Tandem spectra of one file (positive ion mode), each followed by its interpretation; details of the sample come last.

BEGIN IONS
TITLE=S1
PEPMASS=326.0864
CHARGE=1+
59.0612 22 C2H7N2+
77.0118 9
91.9282 11
98.9846 13
103.0759 52
173.0427 12
198.8896 11
209.0638 38 C14H8FN+•
244.0329 91 C14H8ClFN+ (C4H6N2 lost)
249.0826 24 C16H10FN2+ (C2H4ClN lost)
250.0894 18
285.0593 67 C16H11ClFN2+ (C2H3N lost)
285.1684 38
290.1095 64 C18H13FN3+ (HCl lost)
291.1174 293 C18H14FN3+•
292.1204 24
298.7216 10
326.0860 999 C18H14ClFN3+ (precursor)
END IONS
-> Midazolam, Cc1ncc2n1-c1ccc(Cl)cc1C(c1ccccc1F)=NC2; C18H13ClFN3, [M+H]+. No standard was run. Class: Benzodiazepines. Estimated probability 0.95. It comes off at 2.1 min.
Possible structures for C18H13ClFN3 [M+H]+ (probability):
  Midazolam, Cc1ncc2n1-c1ccc(Cl)cc1C(c1ccccc1F)=NC2 (95%)
  not listed (5%)

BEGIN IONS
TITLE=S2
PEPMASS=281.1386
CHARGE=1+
57.0345 87 C3H5O+
61.0293 113 C2H5O2+
69.0344 458 C4H5O+
81.0342 47 C5H5O+
83.0499 134 C5H7O+
85.0292 155 C4H5O2+
91.0397 83 C3H7O3+
99.0448 40
107.0861 670 C8H11+
108.0896 44
111.0446 98 C6H7O2+
119.0861 75 C9H11+
129.0551 104 C6H9O3+
135.0808 999 C9H11O+
136.0842 72
147.0655 79 C6H11O4+
149.0237 106 C8H5O3+
150.0270 104
END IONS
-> The ion is C15H21O5+. Estimated probability 1.00. It comes off at 2.1 min.
Possible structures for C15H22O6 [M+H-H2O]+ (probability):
  Cc1ccc(C2OC(CO)C(O)C(C(O)CO)O2)cc1C (27%)
  Cc1ccc(C2OCC(O)C(C(O)C(O)CO)O2)cc1C (9%)
  Cc1ccc(C2OCC(O)C(C(O)C(O)CO)O2)c(C)c1 (7%)
  not listed (57%)

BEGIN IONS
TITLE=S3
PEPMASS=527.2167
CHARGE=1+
57.0708 82 C4H9+
59.0613 209
71.0500 125 C4H7O+
83.0499 382 C5H7O+
101.0604 66 C5H9O2+
114.1031 38
127.0159 999 C2H8O4P+
179.0472 57 C6H12O4P+
189.0315 571 C7H10O4P+
197.0575 96 C6H14O5P+
227.0682 557 C7H16O6P+
241.0626 170 C11H14O4P+
245.0940 241 C11H18O4P+
401.2095 331 C20H34O6P+
402.2133 52
466.1855 65
487.1632 262
527.2178 403 C22H41O10P2+ (precursor)
END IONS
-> Likely formula C22H40O10P2 ([M+H]+, ion C22H41O10P2+). Estimated probability 0.91. It comes off at 2.2 min.
Possible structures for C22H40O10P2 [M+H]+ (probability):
  COP(=O)(OC)OCC(CO)(CO)COP(=O)(OC)Oc1ccc(C(C)(C)C)cc1C(C)(C)C (in silico) (13%)
  COP(=O)(OC)OCC(CO)(CO)COP(=O)(OC)Oc1c(C(C)(C)C)cccc1C(C)(C)C (in silico) (4%)
  not listed (83%)

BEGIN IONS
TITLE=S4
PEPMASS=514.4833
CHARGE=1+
57.0709 861 C4H9+
59.0613 579
71.0864 999 C5H11+
83.0499 354 C5H7O+
85.1019 708 C6H13+
91.9318 119
101.0604 457 C5H9O2+
111.0448 459 C6H7O2+
129.0549 502 C6H9O3+
147.0654 360 C6H11O4+
195.0422 358
196.0457 78
297.2434 302
311.2585 187
441.1353 127
496.1967 199
497.1985 530
497.4573 257 C31H61O4+ (NH3 lost)
END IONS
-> Likely formula C31H60O4 ([M+NH4]+, ion C31H64NO4+). Class: Fatty Acyls. Estimated probability 0.96. It comes off at 2.3 min.
Possible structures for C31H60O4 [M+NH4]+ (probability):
  1-O-dodecyl 6-O-tridecyl hexanedioate, CCCCCCCCCCCCCOC(=O)CCCCC(=O)OCCCCCCCCCCCC (11%)
  CC(C)CCCCCCCCCCOC(=O)CCCCC(=O)OCCCCCCCCCC(C)C (in silico) (4%)
  not listed (85%)

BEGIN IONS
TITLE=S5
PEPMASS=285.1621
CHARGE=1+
57.0708 236 C4H9+
59.0612 84
91.9324 25
95.0495 155
114.1526 22
147.1175 30
171.0915 24
173.0365 999 C7H10O3P+
174.0404 32
177.8581 25
229.0992 782 C11H18O3P+ (C4H8 lost)
230.1027 41
248.1655 20
285.1602 25 C15H26O3P+ (precursor)
END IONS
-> Likely formula C15H25O3P ([M+H]+, ion C15H26O3P+). Class: Benzene and substituted derivatives. Estimated probability 0.98. It comes off at 2.9 min.
Possible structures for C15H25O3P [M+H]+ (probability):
  (2,4-ditert-butylphenoxy)-methylphosphinic acid, CC(C)(C)c1ccc(OP(C)(=O)O)c(C(C)(C)C)c1 (32%)
  (2,4-ditert-butylphenyl) methyl hydrogen phosphite, COP(O)Oc1ccc(C(C)(C)C)cc1C(C)(C)C (18%)
  not listed (50%)

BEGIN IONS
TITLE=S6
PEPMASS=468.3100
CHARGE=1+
57.0707 31
59.0613 55
60.0816 91 C3H10N+
71.0862 19
85.1021 22
86.0972 300 C5H12N+
88.1131 20
91.9322 112
101.0606 17
104.1076 849 C5H14NO+
125.0005 124 C2H6O4P+
184.0737 999 C5H15NO4P+
185.0763 21
285.2437 53 C17H33O3+
427.1403 19
450.2986 79 C22H45NO6P+ (H2O lost)
454.3358 15
468.3091 443 C22H47NO7P+ (precursor)
END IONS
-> Fragments are those of a lysophosphatidylcholine. Mass fits LPC 14:0, C22H46NO7P, as [M+H]+. It comes off at 2.9 min.

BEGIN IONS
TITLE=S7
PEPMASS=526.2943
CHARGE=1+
57.0708 141 C4H9+
59.0612 105
67.0551 281 C5H7+
71.0863 131 C5H11+
79.0551 212 C6H7+
81.0707 206 C6H9+
85.1020 50 C6H13+
91.0547 223 C7H7+
91.9314 174
93.0706 231 C7H9+
95.0863 122 C7H11+
105.0706 134 C8H9+
107.0859 120 C8H11+
119.0860 98 C9H11+
131.0857 54 C10H11+
133.1014 84 C10H13+
385.2746 999
386.2765 214
END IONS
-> [M+H]+ of LPE 22:6, C27H44NO7P (rule-based lipid annotation). It comes off at 3.0 min.

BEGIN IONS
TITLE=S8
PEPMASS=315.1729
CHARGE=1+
57.0708 183 C4H9+
59.0613 28
86.9352 16
88.1128 76
91.9324 42
101.0088 18
127.0159 30
164.0608 21
191.2162 18
203.0182 20
203.0472 999 C8H12O4P+
204.0504 81
259.1098 731 C12H20O4P+ (C4H8 lost)
260.1127 71
315.1722 91 C16H28O4P+ (precursor)
END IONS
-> Likely formula C16H27O4P ([M+H]+, ion C16H28O4P+). Class: Organic phosphoric acids and derivatives. Estimated probability 0.99. It comes off at 3.0 min.
Possible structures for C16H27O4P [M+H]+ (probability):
  COP(=O)(OC)Oc1ccc(C(C)(C)C)cc1C(C)(C)C (in silico) (19%)
  not listed (81%)

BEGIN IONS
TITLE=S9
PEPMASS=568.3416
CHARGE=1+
59.0613 46
60.0817 72 C3H10N+
71.0738 13
73.0294 29
86.0972 242 C5H12N+
89.0605 16
91.0550 16
91.9326 13
104.1076 487 C5H14NO+
125.0002 159 C2H6O4P+
184.0738 999 C5H15NO4P+
185.0773 36
550.3295 35
568.3400 244 C30H51NO7P+ (precursor)
END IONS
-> lysophosphatidylcholine; LPC 22:6; C30H50NO7P; [M+H]+. It comes off at 3.0 min.

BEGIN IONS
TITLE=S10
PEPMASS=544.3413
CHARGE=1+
60.0817 39
86.0972 192 C5H12N+
104.1076 137 C5H14NO+
125.0002 97 C2H6O4P+
184.0737 999 C5H15NO4P+
185.0773 29
526.3306 18
544.3406 133 C28H51NO7P+ (precursor)
END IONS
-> lysophosphatidylcholine; LPC 20:4; C28H50NO7P; [M+H]+. It comes off at 3.1 min.

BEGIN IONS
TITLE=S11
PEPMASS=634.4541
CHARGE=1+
57.0709 122 C4H9+
71.0864 424 C5H11+
85.1020 219 C6H13+
87.0449 156 C4H7O2+
89.0605 999 C4H9O2+
121.0653 228 C8H9O+
131.0705 60 C6H11O3+
133.0864 506 C6H13O3+
147.0807 99 C10H11O+
165.0912 106 C10H13O2+
177.1125 170 C8H17O4+
247.2061 246 C17H27O+
291.2324 250 C19H31O2+
335.2579 75 C21H35O3+
491.2869 74 C24H43O10+
617.4270 453 C33H61O10+ (NH3 lost)
618.4315 113
634.4540 559 C33H64NO10+ (precursor)
END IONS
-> [M+NH4]+ of Nonoxynol-9 (C33H60O10); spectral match. CCCCCCCCCc1ccc(OCCOCCOCCOCCOCCOCCOCCOCCOCCO)cc1. Class: Benzenoids > Phenol ethers. It comes off at 3.2 min.

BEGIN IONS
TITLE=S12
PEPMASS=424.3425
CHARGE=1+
59.0613 19
60.0817 21
69.0708 17
85.0292 169 C4H5O2+
88.1128 999 C5H14N+
89.1159 31
365.1942 18
424.3430 113 C25H46NO4+ (precursor)
END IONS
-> The ion is C25H46NO4+. Class: Fatty Acyls. Estimated probability 1.00. It comes off at 3.3 min.

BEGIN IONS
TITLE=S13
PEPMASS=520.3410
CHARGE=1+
60.0817 77 C3H10N+
67.0551 15
71.0738 21
81.0705 15
86.0972 271 C5H12N+
88.1127 12
91.9332 12
95.0861 11
104.1076 724 C5H14NO+
105.1111 20
125.0003 127 C2H6O4P+
184.0737 999 C5H15NO4P+
185.0771 35
258.1109 11
502.3306 59 C26H49NO6P+ (H2O lost)
520.3410 408 C26H51NO7P+ (precursor)
END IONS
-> Lipid: LPC 18:2 (C26H50NO7P, [M+H]+). It comes off at 3.4 min.

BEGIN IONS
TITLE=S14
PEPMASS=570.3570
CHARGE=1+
59.0613 416
73.0292 121 C3H5O2+
86.0972 163 C5H12N+
88.1126 63 C5H14N+
89.0604 48
91.9310 164
104.1077 44 C5H14NO+
125.0001 131 C2H6O4P+
158.2021 32
166.1917 32
184.0738 999 C5H15NO4P+
227.2020 52 C14H27O2+
276.9173 25
552.3242 37
570.3582 66 C30H53NO7P+ (precursor)
END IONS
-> Fragments are those of a lysophosphatidylcholine. Mass fits LPC 22:5, C30H52NO7P, as [M+H]+. It comes off at 3.4 min.

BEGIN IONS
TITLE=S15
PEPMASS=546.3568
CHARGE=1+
60.0817 57 C3H10N+
71.0863 60 C5H11+
86.0973 257 C5H12N+
89.0605 174
91.9284 29
104.1076 485 C5H14NO+
121.0654 48 C8H9O+
125.0002 106 C2H6O4P+
133.0862 70
147.0802 21
165.0912 25
177.1123 19
184.0738 999 C5H15NO4P+
185.0767 23
247.2064 55 C17H27O+
403.2350 22
529.3755 100
546.3546 267 C28H53NO7P+ (precursor)
END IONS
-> lysophosphatidylcholine; LPC 20:3; C28H52NO7P; [M+H]+. It comes off at 3.6 min.

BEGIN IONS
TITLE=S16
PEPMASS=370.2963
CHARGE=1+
57.0708 151 C4H9+
59.0613 192
71.0864 420 C5H11+
85.1020 213 C6H13+
88.1129 44
89.0606 311
91.9303 169
93.0705 52 C7H9+
101.0603 42 C5H9O2+
121.0653 577 C8H9O+
129.0548 51 C6H9O3+
133.0867 70
165.0914 273 C10H13O2+
227.1283 999 C12H19O4+
228.1312 46
258.1669 38
342.1069 35
353.2680 36
END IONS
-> Likely formula C21H36O4 ([M+NH4]+, ion C21H40NO4+). Estimated probability 0.97. It comes off at 3.7 min.
Possible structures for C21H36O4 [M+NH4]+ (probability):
  CCCCCCC(C)(C)c1ccc(OCCOCCOCCO)cc1 (23%)
  CCCCCC(C)(CC)c1ccc(OCCOCCOCCO)cc1 (4%)
  not listed (73%)

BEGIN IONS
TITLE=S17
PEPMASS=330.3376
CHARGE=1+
57.0708 45 C4H9+
59.0613 27
70.0659 66
71.0862 47 C5H11+
85.1019 13 C6H13+
88.0764 118
88.1129 18
90.9771 23
91.9285 15
91.9329 15
102.0919 27
106.0870 62
220.9330 11
246.9447 43
312.3267 67 C20H42NO+ (H2O lost)
330.3374 999 C20H44NO2+ (precursor)
END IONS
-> The ion is C20H44NO2+. Estimated probability 1.00. It comes off at 3.8 min.

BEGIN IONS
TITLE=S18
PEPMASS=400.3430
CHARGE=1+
57.0337 25
59.0613 130
60.0816 62 C3H10N+
73.0293 62 C3H5O2+
85.0292 999 C4H5O2+
88.1128 50 C5H14N+
89.0603 28
91.9321 39
115.0212 32
273.9742 33
400.3429 506 C23H46NO4+ (precursor)
END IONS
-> The ion is C23H46NO4+. Class: Fatty Acyls. Estimated probability 0.99. It comes off at 3.9 min.

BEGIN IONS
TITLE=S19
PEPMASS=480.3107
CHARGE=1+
53.9206 34
57.0709 39
59.0613 260
69.0708 90 C5H9+
71.0864 100 C5H11+
73.0292 110 C3H5O2+
83.0864 62 C6H11+
85.1020 54 C6H13+
88.1130 337 C5H14N+
89.0605 103 C4H9O2+
91.9327 47
97.1020 88 C7H13+
111.1173 63 C8H15+
339.2903 999 C21H39O3+
340.2932 72
435.3693 80
END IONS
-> LPE 18:1, C23H46NO7P, [M+H]+; lysophosphatidylethanolamine by its class-specific fragments. The chain is known only by its carbons and double bonds. It comes off at 4.0 min.

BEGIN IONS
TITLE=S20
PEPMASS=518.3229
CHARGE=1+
51.0281 21
57.0708 16 C4H9+
59.0614 148
71.0861 24 C5H11+
86.0388 23
86.0971 180 C5H12N+
91.9335 95
104.1077 999 C5H14NO+
105.1109 31
146.9818 175 C2H5NaO4P+
313.2745 118 C19H37O3+
459.2491 570 C21H41NaO7P+ (C3H9N lost)
460.2505 97
499.9767 22
518.3220 538 C24H50NNaO7P+ (precursor)
END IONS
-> [M+Na]+ of LPC 16:0, C24H50NO7P; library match, given at the level the spectrum supports. Branching and the place of the chain on the backbone are not determined. Belongs to lysophosphatidylcholine. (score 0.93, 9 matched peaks). It comes off at 4.0 min.

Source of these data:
Organism: Homo sapiens
Instrument: Q-Exactive
Preparation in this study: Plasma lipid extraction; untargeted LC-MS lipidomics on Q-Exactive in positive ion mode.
Method: positive mode LC-MS, Q-Exactive
Material: plasma
Clinical group: early-stage lung cancer
Project: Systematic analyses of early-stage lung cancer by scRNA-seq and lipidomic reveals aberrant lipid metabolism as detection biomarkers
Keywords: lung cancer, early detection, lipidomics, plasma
